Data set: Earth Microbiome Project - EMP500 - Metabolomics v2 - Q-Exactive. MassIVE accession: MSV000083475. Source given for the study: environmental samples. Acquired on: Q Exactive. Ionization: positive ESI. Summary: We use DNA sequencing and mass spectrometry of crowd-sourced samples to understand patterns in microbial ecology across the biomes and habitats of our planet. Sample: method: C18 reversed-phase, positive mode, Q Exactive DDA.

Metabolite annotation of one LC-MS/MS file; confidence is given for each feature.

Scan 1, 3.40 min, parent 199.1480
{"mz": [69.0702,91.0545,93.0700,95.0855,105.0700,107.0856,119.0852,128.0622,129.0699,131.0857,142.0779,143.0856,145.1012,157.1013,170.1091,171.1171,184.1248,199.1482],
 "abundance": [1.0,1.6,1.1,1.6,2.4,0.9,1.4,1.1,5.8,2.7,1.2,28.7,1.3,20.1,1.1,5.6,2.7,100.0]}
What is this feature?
The ion is C15H19+. (p = 1.00).
Assigned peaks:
199.1482 = precursor
171.1171 = C13H15+ (loss of C2H4)
157.1013 = C12H13+ (loss of C3H6)
143.0856 = C11H11+ (loss of C4H8)
131.0857 = C10H11+ (loss of C5H8)
129.0699 = C10H9+ (loss of C5H10)
119.0852 = C9H11+ (loss of C6H8)
105.0700 = C8H9+ (loss of C7H10)
95.0855 = C7H11+ (loss of C8H8)
91.0545 = C7H7+ (loss of C8H12)

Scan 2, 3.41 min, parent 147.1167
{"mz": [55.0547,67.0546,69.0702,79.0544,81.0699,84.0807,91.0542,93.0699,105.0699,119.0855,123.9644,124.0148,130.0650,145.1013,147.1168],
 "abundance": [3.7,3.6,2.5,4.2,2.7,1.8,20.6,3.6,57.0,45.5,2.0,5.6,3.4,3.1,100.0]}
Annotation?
The ion is C11H15+. (p = 1.00).
Assigned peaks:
119.0855 = C9H11+ (loss of C2H4)
105.0699 = C8H9+ (loss of C3H6)
93.0699 = C7H9+ (loss of C4H6)
91.0542 = C7H7+ (loss of C4H8)
81.0699 = C6H9+ (loss of C5H6)
79.0544 = C6H7+ (loss of C5H8)
69.0702 = C5H9+ (loss of C6H6)
67.0546 = C5H7+ (loss of C6H8)
55.0547 = C4H7+ (loss of C7H8)

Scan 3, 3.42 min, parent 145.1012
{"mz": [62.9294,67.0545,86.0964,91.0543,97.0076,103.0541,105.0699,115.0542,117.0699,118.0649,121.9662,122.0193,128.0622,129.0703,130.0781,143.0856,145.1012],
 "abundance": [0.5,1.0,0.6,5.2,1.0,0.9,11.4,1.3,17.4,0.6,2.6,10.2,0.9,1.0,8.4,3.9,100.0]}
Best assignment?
The ion is C11H13+. (p = 1.00).
Assigned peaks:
130.0781 = C10H10+•
129.0703 = C10H9+ (loss of CH4)
117.0699 = C9H9+ (loss of C2H4)
115.0542 = C9H7+ (loss of C2H6)
105.0699 = C8H9+ (loss of C3H4)
103.0541 = C8H7+ (loss of C3H6)
91.0543 = C7H7+ (loss of C4H6)
67.0545 = C5H7+ (loss of C6H6)
Structure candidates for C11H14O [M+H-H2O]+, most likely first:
4-methyl-1,2,3,4-tetrahydronaphthalen-1-ol, CC1CCC(O)c2ccccc21, p=7%
1-methyl-3,4-dihydro-2H-naphthalen-1-ol, CC1(O)CCCc2ccccc21, p=7%
2,2-dimethyl-1,3-dihydroinden-1-ol, CC1(C)Cc2ccccc2C1O, p=3%
none of these, p=83%

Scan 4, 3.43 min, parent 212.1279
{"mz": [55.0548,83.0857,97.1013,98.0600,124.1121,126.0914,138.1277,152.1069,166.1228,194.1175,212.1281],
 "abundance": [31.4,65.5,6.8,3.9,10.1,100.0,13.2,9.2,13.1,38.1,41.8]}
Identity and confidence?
Likely formula C11H17NO3 ([M+H]+, ion C11H18NO3+). (p = 0.86).
Assigned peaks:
212.1281 = precursor
194.1175 = C11H16NO2+ (loss of H2O)
166.1228 = C10H16NO+ (loss of CH2O2)
152.1069 = C9H14NO+ (loss of C2H4O2)
138.1277 = C9H16N+ (loss of C2H2O3)
126.0914 = C7H12NO+ (loss of C4H6O2)
124.1121 = C8H14N+ (loss of C3H4O3)
97.1013 = C7H13+ (loss of C4H5NO3)
83.0857 = C6H11+ (loss of C5H7NO3)
55.0548 = C4H7+ (loss of C7H11NO3)

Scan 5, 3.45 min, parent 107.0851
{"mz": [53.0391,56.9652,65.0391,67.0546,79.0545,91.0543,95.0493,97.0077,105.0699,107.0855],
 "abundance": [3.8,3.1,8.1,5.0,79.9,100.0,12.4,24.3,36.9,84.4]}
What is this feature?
The ion is C8H11+. (p = 1.00).
Assigned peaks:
107.0855 = precursor
91.0543 = C7H7+ (loss of CH4)
79.0545 = C6H7+ (loss of C2H4)
67.0546 = C5H7+ (loss of C3H4)
65.0391 = C5H5+ (loss of C3H6)
Structure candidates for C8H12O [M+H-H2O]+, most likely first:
2,5-dimethylcyclohexa-2,4-dien-1-ol, CC1=CC=C(C)C(O)C1, p=7%
1,5-dimethylcyclohexa-2,4-dien-1-ol, CC1=CC=CC(C)(O)C1, p=6%
1,4-dimethylcyclohexa-2,4-dien-1-ol, CC1=CCC(C)(O)C=C1, p=5%
none of these, p=82%

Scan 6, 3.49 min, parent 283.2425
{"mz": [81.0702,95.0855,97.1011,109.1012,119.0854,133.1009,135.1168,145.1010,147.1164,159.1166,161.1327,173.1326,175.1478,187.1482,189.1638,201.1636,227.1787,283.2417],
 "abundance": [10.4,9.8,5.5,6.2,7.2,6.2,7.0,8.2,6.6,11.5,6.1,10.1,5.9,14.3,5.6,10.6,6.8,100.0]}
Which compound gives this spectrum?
The ion is C21H31+. (p = 0.95).
Assigned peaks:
283.2417 = precursor
227.1787 = C17H23+ (loss of C4H8)
201.1636 = C15H21+ (loss of C6H10)
189.1638 = C14H21+ (loss of C7H10)
187.1482 = C14H19+ (loss of C7H12)
175.1478 = C13H19+ (loss of C8H12)
173.1326 = C13H17+ (loss of C8H14)
161.1327 = C12H17+ (loss of C9H14)
159.1166 = C12H15+ (loss of C9H16)
119.0854 = C9H11+ (loss of C12H20)
109.1012 = C8H13+ (loss of C13H18)
97.1011 = C7H13+ (loss of C14H18)
95.0855 = C7H11+ (loss of C14H20)
81.0702 = C6H9+
Structure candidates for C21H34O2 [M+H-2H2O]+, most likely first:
C=CC1CCC2C3C(O)CC4CC(O)CCC4(C)C3CCC12C, p=16%
C=CC1CCC2C3CCC4CC(O)CCC4(C)C3CC(O)C12C, p=9%
none of these, p=75%

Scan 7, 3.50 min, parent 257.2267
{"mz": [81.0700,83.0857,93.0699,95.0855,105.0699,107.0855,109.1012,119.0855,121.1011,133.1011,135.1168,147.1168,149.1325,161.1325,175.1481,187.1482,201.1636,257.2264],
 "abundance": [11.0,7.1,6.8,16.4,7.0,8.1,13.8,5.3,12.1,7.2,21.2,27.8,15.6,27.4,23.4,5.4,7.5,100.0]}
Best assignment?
The ion is C19H29+. Class: Steroids and steroid derivatives. (p = 1.00).
Assigned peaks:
257.2264 = precursor
201.1636 = C15H21+ (loss of C4H8)
187.1482 = C14H19+ (loss of C5H10)
175.1481 = C13H19+ (loss of C6H10)
161.1325 = C12H17+ (loss of C7H12)
149.1325 = C11H17+ (loss of C8H12)
119.0855 = C9H11+ (loss of C10H18)
109.1012 = C8H13+ (loss of C11H16)
107.0855 = C8H11+ (loss of C11H18)
105.0699 = C8H9+ (loss of C11H20)
95.0855 = C7H11+ (loss of C12H18)
93.0699 = C7H9+ (loss of C12H20)
83.0857 = C6H11+ (loss of C13H18)
81.0700 = C6H9+ (loss of C13H20)

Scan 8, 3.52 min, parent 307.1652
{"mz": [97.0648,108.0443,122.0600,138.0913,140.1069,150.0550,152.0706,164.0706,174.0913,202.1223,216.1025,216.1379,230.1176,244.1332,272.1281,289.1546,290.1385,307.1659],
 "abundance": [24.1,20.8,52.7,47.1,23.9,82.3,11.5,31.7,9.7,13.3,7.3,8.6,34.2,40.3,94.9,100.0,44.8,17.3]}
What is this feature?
The ion is C16H23N2O4+. (p = 0.98).
Assigned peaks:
307.1659 = precursor
290.1385 = C16H20NO4+ (loss of NH3)
289.1546 = C16H21N2O3+ (loss of H2O)
272.1281 = C16H18NO3+ (loss of H2O + NH3)
244.1332 = C15H18NO2+ (loss of CH5NO2)
230.1176 = C14H16NO2+ (loss of C2H7NO2)
216.1379 = C14H18NO+ (loss of C2H5NO3)
216.1025 = C13H14NO2+ (loss of C3H9NO2)
202.1223 = C13H16NO+ (loss of C3H7NO3)
174.0913 = C11H12NO+ (loss of C5H11NO3)
164.0706 = C9H10NO2+ (loss of C7H13NO2)
152.0706 = C8H10NO2+ (loss of C8H13NO2)
150.0550 = C8H8NO2+ (loss of C8H15NO2)
140.1069 = C8H14NO+ (loss of C8H9NO3)
138.0913 = C8H12NO+ (loss of C8H11NO3)
122.0600 = C7H8NO+ (loss of C9H15NO3)
108.0443 = C6H6NO+ (loss of C10H17NO3)
97.0648 = C6H9O+

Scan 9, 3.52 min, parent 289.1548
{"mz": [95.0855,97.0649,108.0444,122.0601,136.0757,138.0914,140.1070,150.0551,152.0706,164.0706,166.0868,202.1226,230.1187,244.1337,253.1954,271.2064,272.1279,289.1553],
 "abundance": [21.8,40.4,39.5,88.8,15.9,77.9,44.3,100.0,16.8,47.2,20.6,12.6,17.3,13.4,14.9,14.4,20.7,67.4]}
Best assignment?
The ion is C16H21N2O3+. (p = 0.99).
Assigned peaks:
289.1553 = precursor
272.1279 = C16H18NO3+ (loss of NH3)
244.1337 = C15H18NO2+ (loss of CH3NO)
202.1226 = C13H16NO+ (loss of C3H5NO2)
166.0868 = C9H12NO2+ (loss of C7H9NO)
164.0706 = C9H10NO2+ (loss of C7H11NO)
152.0706 = C8H10NO2+ (loss of C8H11NO)
150.0551 = C8H8NO2+ (loss of C8H13NO)
140.1070 = C8H14NO+ (loss of C8H7NO2)
138.0914 = C8H12NO+ (loss of C8H9NO2)
136.0757 = C8H10NO+ (loss of C8H11NO2)
122.0601 = C7H8NO+ (loss of C9H13NO2)
108.0444 = C6H6NO+ (loss of C10H15NO2)
97.0649 = C6H9O+ (loss of C10H12N2O2)
95.0855 = C7H11+ (loss of C9H10N2O3)

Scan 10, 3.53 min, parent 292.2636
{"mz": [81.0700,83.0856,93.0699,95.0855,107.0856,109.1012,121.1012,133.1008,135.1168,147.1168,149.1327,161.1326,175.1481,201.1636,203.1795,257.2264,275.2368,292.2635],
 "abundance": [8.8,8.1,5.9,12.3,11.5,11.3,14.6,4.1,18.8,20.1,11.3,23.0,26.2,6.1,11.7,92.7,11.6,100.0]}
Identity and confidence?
The ion is C19H34NO+. (p = 1.00).
Assigned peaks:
292.2635 = precursor
275.2368 = C19H31O+ (loss of NH3)
257.2264 = C19H29+ (loss of H2O + NH3)
203.1795 = C15H23+ (loss of C4H11NO)
175.1481 = C13H19+ (loss of C6H15NO)
161.1326 = C12H17+ (loss of C7H17NO)
149.1327 = C11H17+ (loss of C8H17NO)
109.1012 = C8H13+ (loss of C11H21NO)
107.0856 = C8H11+ (loss of C11H23NO)
95.0855 = C7H11+ (loss of C12H23NO)
93.0699 = C7H9+ (loss of C12H25NO)
83.0856 = C6H11+
81.0700 = C6H9+

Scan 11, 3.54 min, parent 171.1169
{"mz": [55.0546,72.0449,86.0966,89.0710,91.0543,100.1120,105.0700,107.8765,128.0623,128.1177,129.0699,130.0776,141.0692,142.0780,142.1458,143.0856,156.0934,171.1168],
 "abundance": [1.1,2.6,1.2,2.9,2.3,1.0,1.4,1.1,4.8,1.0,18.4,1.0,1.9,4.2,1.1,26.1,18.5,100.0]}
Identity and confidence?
The ion is C13H15+. (p = 0.99).
Assigned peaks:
171.1168 = precursor
156.0934 = C12H12+•
143.0856 = C11H11+ (loss of C2H4)
142.0780 = C11H10+•
141.0692 = C11H9+ (loss of C2H6)
129.0699 = C10H9+ (loss of C3H6)
128.0623 = C10H8+•
105.0700 = C8H9+ (loss of C5H6)
91.0543 = C7H7+ (loss of C6H8)
55.0546 = C4H7+ (loss of C9H8)

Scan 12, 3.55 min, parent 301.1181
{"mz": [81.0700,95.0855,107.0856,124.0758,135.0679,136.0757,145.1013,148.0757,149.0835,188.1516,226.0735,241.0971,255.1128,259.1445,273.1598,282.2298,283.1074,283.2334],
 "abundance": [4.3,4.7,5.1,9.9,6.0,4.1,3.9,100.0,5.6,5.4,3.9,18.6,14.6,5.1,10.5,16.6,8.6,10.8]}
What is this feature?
Likely formula C16H16N2O4 ([M+H]+, ion C16H17N2O4+). (p = 0.79).
Assigned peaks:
283.1074 = C16H15N2O3+ (loss of H2O)
255.1128 = C15H15N2O2+ (loss of CH2O2)
241.0971 = C14H13N2O2+ (loss of C2H4O2)
148.0757 = C9H10NO+ (loss of C7H7NO3)
136.0757 = C8H10NO+ (loss of C8H7NO3)
124.0758 = C7H10NO+ (loss of C9H7NO3)
107.0856 = C8H11+ (loss of C8H6N2O4)
95.0855 = C7H11+
81.0700 = C6H9+

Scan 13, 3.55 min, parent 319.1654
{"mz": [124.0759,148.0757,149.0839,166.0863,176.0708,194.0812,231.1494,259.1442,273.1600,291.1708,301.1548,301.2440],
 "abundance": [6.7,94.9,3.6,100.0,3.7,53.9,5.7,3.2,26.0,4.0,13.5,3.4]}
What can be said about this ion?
Likely formula C17H22N2O4 ([M+H]+, ion C17H23N2O4+). (p = 0.94).
Assigned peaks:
301.1548 = C17H21N2O3+ (loss of H2O)
291.1708 = C16H23N2O3+ (loss of CO)
273.1600 = C16H21N2O2+ (loss of CH2O2)
231.1494 = C14H19N2O+ (loss of C3H4O3)
194.0812 = C10H12NO3+ (loss of C7H11NO)
166.0863 = C9H12NO2+ (loss of C8H11NO2)
148.0757 = C9H10NO+ (loss of C8H13NO3)
124.0759 = C7H10NO+ (loss of C10H13NO3)

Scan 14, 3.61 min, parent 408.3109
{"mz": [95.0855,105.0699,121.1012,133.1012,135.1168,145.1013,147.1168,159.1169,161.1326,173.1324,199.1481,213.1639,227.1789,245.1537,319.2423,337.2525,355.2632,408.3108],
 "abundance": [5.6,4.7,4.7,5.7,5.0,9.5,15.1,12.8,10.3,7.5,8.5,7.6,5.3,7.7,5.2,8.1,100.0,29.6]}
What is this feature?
The ion is C24H42NO4+. Class: Steroids and steroid derivatives. (p = 1.00).
Assigned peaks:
408.3108 = precursor
355.2632 = C24H35O2+ (loss of 2 H2O + NH3)
337.2525 = C24H33O+ (loss of H9NO3)
319.2423 = C24H31+ (loss of H11NO4)
213.1639 = C16H21+ (loss of C8H21NO4)
199.1481 = C15H19+
173.1324 = C13H17+
161.1326 = C12H17+
159.1169 = C12H15+
105.0699 = C8H9+
95.0855 = C7H11+

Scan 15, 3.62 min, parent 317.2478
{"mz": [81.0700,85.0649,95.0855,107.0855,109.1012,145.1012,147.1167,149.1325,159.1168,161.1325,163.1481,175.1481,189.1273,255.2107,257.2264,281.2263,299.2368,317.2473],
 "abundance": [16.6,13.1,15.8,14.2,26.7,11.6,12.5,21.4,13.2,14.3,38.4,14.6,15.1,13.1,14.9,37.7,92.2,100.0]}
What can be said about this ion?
The ion is C21H33O2+. (p = 1.00).
Assigned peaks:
317.2473 = precursor
299.2368 = C21H31O+ (loss of H2O)
281.2263 = C21H29+ (loss of 2 H2O)
257.2264 = C19H29+ (loss of C2H4O2)
255.2107 = C19H27+ (loss of C2H6O2)
189.1273 = C13H17O+ (loss of C8H16O)
175.1481 = C13H19+ (loss of C8H14O2)
163.1481 = C12H19+ (loss of C9H14O2)
161.1325 = C12H17+ (loss of C9H16O2)
159.1168 = C12H15+ (loss of C9H18O2)
149.1325 = C11H17+ (loss of C10H16O2)
109.1012 = C8H13+
107.0855 = C8H11+
95.0855 = C7H11+
85.0649 = C5H9O+
81.0700 = C6H9+

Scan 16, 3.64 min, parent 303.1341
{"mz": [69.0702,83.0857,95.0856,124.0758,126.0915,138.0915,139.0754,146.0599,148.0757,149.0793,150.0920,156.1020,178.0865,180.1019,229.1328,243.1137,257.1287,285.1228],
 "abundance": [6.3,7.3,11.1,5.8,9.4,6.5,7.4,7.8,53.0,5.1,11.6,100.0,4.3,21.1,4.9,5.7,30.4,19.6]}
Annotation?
Likely formula C16H18N2O4 ([M+H]+, ion C16H19N2O4+). (p = 0.83).
Assigned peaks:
285.1228 = C16H17N2O3+ (loss of H2O)
257.1287 = C15H17N2O2+ (loss of CH2O2)
243.1137 = C14H15N2O2+ (loss of C2H4O2)
229.1328 = C14H17N2O+ (loss of C2H2O3)
180.1019 = C10H14NO2+ (loss of C6H5NO2)
178.0865 = C10H12NO2+ (loss of C6H7NO2)
156.1020 = C8H14NO2+ (loss of C8H5NO2)
150.0920 = C9H12NO+ (loss of C7H7NO3)
148.0757 = C9H10NO+ (loss of C7H9NO3)
146.0599 = C9H8NO+ (loss of C7H11NO3)
139.0754 = C8H11O2+ (loss of C8H8N2O2)
138.0915 = C8H12NO+ (loss of C8H7NO3)
126.0915 = C7H12NO+ (loss of C9H7NO3)
124.0758 = C7H10NO+ (loss of C9H9NO3)
95.0856 = C7H11+
83.0857 = C6H11+
69.0702 = C5H9+

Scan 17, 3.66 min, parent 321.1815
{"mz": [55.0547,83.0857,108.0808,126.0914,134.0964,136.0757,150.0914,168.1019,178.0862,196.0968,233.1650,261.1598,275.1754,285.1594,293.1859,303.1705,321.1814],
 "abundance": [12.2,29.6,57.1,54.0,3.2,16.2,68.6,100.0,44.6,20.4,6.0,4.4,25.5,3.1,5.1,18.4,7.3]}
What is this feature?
Likely formula C17H24N2O4 ([M+H]+, ion C17H25N2O4+). (p = 0.92).
Assigned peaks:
321.1814 = precursor
303.1705 = C17H23N2O3+ (loss of H2O)
293.1859 = C16H25N2O3+ (loss of CO)
275.1754 = C16H23N2O2+ (loss of CH2O2)
261.1598 = C15H21N2O2+ (loss of C2H4O2)
233.1650 = C14H21N2O+ (loss of C3H4O3)
196.0968 = C10H14NO3+ (loss of C7H11NO)
178.0862 = C10H12NO2+ (loss of C7H13NO2)
168.1019 = C9H14NO2+ (loss of C8H11NO2)
150.0914 = C9H12NO+ (loss of C8H13NO3)
136.0757 = C8H10NO+ (loss of C9H15NO3)
126.0914 = C7H12NO+ (loss of C10H13NO3)
108.0808 = C7H10N+
83.0857 = C6H11+
55.0547 = C4H7+

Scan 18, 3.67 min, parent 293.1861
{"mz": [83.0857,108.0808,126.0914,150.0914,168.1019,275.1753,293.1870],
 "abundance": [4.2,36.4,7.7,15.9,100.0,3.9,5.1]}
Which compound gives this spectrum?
The ion is C16H25N2O3+. (p = 0.98).
Assigned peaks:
293.1870 = precursor
168.1019 = C9H14NO2+ (loss of C7H11NO)
150.0914 = C9H12NO+ (loss of C7H13NO2)
126.0914 = C7H12NO+ (loss of C9H13NO2)
108.0808 = C7H10N+ (loss of C9H15NO3)
83.0857 = C6H11+

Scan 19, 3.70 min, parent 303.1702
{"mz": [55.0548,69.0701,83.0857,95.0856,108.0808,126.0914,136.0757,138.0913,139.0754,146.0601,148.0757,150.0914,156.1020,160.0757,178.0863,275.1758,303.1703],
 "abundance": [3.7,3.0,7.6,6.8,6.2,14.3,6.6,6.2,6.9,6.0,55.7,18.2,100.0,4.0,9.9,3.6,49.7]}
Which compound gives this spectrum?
Ion formula probably C17H23N2O3+. (p = 0.80).
Assigned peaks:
303.1703 = precursor
178.0863 = C10H12NO2+ (loss of C7H11NO)
156.1020 = C8H14NO2+ (loss of C9H9NO)
150.0914 = C9H12NO+ (loss of C8H11NO2)
148.0757 = C9H10NO+ (loss of C8H13NO2)
146.0601 = C9H8NO+ (loss of C8H15NO2)
139.0754 = C8H11O2+ (loss of C9H12N2O)
138.0913 = C8H12NO+ (loss of C9H11NO2)
136.0757 = C8H10NO+ (loss of C9H13NO2)
126.0914 = C7H12NO+ (loss of C10H11NO2)
108.0808 = C7H10N+ (loss of C10H13NO3)
95.0856 = C7H11+
83.0857 = C6H11+

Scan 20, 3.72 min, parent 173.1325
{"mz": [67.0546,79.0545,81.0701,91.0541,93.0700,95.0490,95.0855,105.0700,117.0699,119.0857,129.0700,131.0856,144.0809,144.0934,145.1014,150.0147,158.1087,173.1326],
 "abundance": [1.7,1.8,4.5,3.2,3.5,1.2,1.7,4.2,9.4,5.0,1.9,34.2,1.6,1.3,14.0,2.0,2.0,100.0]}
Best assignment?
The ion is C13H17+. (p = 0.99).
Assigned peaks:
173.1326 = precursor
131.0856 = C10H11+ (loss of C3H6)
129.0700 = C10H9+ (loss of C3H8)
119.0857 = C9H11+ (loss of C4H6)
117.0699 = C9H9+ (loss of C4H8)
105.0700 = C8H9+ (loss of C5H8)
95.0855 = C7H11+ (loss of C6H6)
93.0700 = C7H9+ (loss of C6H8)
91.0541 = C7H7+ (loss of C6H10)
81.0701 = C6H9+ (loss of C7H8)
79.0545 = C6H7+ (loss of C7H10)
67.0546 = C5H7+ (loss of C8H10)

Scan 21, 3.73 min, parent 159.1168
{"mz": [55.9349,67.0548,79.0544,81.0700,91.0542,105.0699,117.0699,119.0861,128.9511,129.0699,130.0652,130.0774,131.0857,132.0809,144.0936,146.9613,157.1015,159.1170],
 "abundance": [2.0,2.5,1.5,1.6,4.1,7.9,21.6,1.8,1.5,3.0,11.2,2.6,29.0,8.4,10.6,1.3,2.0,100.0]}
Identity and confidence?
The ion is C12H15+. (p = 1.00).
Assigned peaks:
159.1170 = precursor
144.0936 = C11H12+•
131.0857 = C10H11+ (loss of C2H4)
129.0699 = C10H9+ (loss of C2H6)
119.0861 = C9H11+ (loss of C3H4)
117.0699 = C9H9+ (loss of C3H6)
105.0699 = C8H9+ (loss of C4H6)
91.0542 = C7H7+ (loss of C5H8)
81.0700 = C6H9+ (loss of C6H6)
79.0544 = C6H7+ (loss of C6H8)
67.0548 = C5H7+ (loss of C7H8)

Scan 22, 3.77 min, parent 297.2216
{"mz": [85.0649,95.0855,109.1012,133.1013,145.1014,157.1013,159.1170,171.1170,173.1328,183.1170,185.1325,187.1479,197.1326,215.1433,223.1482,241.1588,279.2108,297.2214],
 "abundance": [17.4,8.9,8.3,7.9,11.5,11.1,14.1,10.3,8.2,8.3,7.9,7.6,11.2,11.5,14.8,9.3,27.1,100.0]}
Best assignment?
The ion is C21H29O+. Class: Steroids and steroid derivatives. (p = 0.96).
Assigned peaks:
297.2214 = precursor
279.2108 = C21H27+ (loss of H2O)
241.1588 = C17H21O+ (loss of C4H8)
223.1482 = C17H19+ (loss of C4H10O)
215.1433 = C15H19O+ (loss of C6H10)
197.1326 = C15H17+ (loss of C6H12O)
187.1479 = C14H19+ (loss of C7H10O)
185.1325 = C14H17+ (loss of C7H12O)
183.1170 = C14H15+ (loss of C7H14O)
173.1328 = C13H17+ (loss of C8H12O)
171.1170 = C13H15+ (loss of C8H14O)
159.1170 = C12H15+ (loss of C9H14O)
157.1013 = C12H13+ (loss of C9H16O)
109.1012 = C8H13+ (loss of C13H16O)
95.0855 = C7H11+
85.0649 = C5H9O+

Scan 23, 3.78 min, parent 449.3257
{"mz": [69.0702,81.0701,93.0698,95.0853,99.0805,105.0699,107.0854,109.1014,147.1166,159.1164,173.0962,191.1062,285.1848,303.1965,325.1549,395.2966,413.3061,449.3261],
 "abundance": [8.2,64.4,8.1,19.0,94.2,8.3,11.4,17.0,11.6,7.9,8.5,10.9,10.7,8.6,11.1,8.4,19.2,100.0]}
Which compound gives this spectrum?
The ion is C27H45O5+. Class: Steroids and steroid derivatives. (p = 0.90).
Assigned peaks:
449.3261 = precursor
413.3061 = C27H41O3+ (loss of 2 H2O)
303.1965 = C19H27O3+ (loss of C8H18O2)
191.1062 = C12H15O2+
173.0962 = C12H13O+
159.1164 = C12H15+
109.1014 = C8H13+
107.0854 = C8H11+
105.0699 = C8H9+
99.0805 = C6H11O+
95.0853 = C7H11+
93.0698 = C7H9+
81.0701 = C6H9+
69.0702 = C5H9+
Structure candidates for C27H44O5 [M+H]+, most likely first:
CC(C(O)CCC(C)(C)O)C1CCC2C3=CC(=O)C4CC(O)C(O)CC4(C)C3CCC21C, p=24%
2-Deoxyecdysone, CC(C(O)CCC(C)(C)O)C1CCC2(O)C3=CC(=O)C4CC(O)CCC4(C)C3CCC12C, p=7%
none of these, p=69%

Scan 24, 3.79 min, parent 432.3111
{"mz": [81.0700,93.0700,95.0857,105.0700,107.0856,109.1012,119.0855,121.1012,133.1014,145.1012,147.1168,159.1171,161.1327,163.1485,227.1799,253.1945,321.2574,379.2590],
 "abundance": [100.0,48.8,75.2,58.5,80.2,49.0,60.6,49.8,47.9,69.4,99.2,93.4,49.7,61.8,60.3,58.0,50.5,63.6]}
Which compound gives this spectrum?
The ion is C26H42NO4+. Class: Steroids and steroid derivatives. (p = 0.97).
Assigned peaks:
321.2574 = C24H33+ (loss of C2H9NO4)
253.1945 = C19H25+ (loss of C7H17NO4)
227.1799 = C17H23+
163.1485 = C12H19+
161.1327 = C12H17+
159.1171 = C12H15+
119.0855 = C9H11+
109.1012 = C8H13+
107.0856 = C8H11+
105.0700 = C8H9+
95.0857 = C7H11+
93.0700 = C7H9+
81.0700 = C6H9+

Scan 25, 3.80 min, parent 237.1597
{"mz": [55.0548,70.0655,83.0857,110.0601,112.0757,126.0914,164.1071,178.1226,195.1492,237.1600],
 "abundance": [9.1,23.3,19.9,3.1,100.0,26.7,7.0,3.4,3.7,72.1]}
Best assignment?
The ion is C13H21N2O2+. (p = 0.99).
Assigned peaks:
237.1600 = precursor
164.1071 = C10H14NO+ (loss of C3H7NO)
126.0914 = C7H12NO+ (loss of C6H9NO)
112.0757 = C6H10NO+ (loss of C7H11NO)
83.0857 = C6H11+ (loss of C7H10N2O2)
70.0655 = C4H8N+ (loss of C9H13NO2)
55.0548 = C4H7+ (loss of C9H14N2O2)

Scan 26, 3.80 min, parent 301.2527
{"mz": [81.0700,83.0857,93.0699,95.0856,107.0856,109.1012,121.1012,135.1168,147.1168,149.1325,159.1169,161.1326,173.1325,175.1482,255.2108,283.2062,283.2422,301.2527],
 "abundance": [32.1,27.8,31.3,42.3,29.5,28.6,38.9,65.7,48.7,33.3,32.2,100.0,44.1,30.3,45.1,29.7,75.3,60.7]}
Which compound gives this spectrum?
The ion is C21H33O+. Class: Steroids and steroid derivatives. (p = 1.00).
Assigned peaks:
301.2527 = precursor
283.2422 = C21H31+ (loss of H2O)
255.2108 = C19H27+ (loss of C2H6O)
175.1482 = C13H19+ (loss of C8H14O)
173.1325 = C13H17+ (loss of C8H16O)
161.1326 = C12H17+ (loss of C9H16O)
159.1169 = C12H15+ (loss of C9H18O)
149.1325 = C11H17+ (loss of C10H16O)
109.1012 = C8H13+ (loss of C13H20O)
107.0856 = C8H11+ (loss of C13H22O)
95.0856 = C7H11+
93.0699 = C7H9+
83.0857 = C6H11+
81.0700 = C6H9+

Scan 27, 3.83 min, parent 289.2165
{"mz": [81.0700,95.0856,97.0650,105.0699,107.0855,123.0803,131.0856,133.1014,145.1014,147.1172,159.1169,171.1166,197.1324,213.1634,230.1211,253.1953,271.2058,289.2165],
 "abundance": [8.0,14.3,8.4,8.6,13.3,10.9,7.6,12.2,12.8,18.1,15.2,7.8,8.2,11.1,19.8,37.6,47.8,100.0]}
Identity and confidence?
The ion is C19H29O2+. (p = 1.00).
Assigned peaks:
289.2165 = precursor
271.2058 = C19H27O+ (loss of H2O)
253.1953 = C19H25+ (loss of 2 H2O)
213.1634 = C16H21+ (loss of C3H8O2)
171.1166 = C13H15+ (loss of C6H14O2)
159.1169 = C12H15+ (loss of C7H14O2)
131.0856 = C10H11+ (loss of C9H18O2)
123.0803 = C8H11O+ (loss of C11H18O)
107.0855 = C8H11+ (loss of C11H18O2)
105.0699 = C8H9+ (loss of C11H20O2)
97.0650 = C6H9O+ (loss of C13H20O)
95.0856 = C7H11+ (loss of C12H18O2)
81.0700 = C6H9+

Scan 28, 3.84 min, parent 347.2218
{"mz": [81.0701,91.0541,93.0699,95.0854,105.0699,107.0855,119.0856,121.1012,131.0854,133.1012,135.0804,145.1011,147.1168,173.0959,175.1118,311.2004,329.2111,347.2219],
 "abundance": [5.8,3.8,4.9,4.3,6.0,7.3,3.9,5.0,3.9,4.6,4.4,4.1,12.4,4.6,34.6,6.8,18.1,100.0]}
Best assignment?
Likely formula C21H30O4 ([M+H]+, ion C21H31O4+). Class: Steroids and steroid derivatives. (p = 0.91).
Assigned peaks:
347.2219 = precursor
329.2111 = C21H29O3+ (loss of H2O)
311.2004 = C21H27O2+ (loss of 2 H2O)
175.1118 = C12H15O+ (loss of C9H16O3)
173.0959 = C12H13O+ (loss of C9H18O3)
135.0804 = C9H11O+
131.0854 = C10H11+
119.0856 = C9H11+
107.0855 = C8H11+
105.0699 = C8H9+
95.0854 = C7H11+
93.0699 = C7H9+
91.0541 = C7H7+
81.0701 = C6H9+

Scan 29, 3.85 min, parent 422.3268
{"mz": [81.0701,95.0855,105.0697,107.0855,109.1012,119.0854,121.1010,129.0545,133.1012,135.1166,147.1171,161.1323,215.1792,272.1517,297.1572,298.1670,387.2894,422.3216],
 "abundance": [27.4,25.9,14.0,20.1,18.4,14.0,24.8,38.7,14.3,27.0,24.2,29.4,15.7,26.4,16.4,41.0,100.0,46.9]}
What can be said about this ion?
Likely formula C25H40O4 ([M+NH4]+, ion C25H44NO4+). Class: Steroids and steroid derivatives. (p = 0.91).
Assigned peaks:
422.3216 = precursor
387.2894 = C25H39O3+ (loss of H2O + NH3)
215.1792 = C16H23+
161.1323 = C12H17+
129.0545 = C6H9O3+
119.0854 = C9H11+
109.1012 = C8H13+
107.0855 = C8H11+
105.0697 = C8H9+
95.0855 = C7H11+
81.0701 = C6H9+
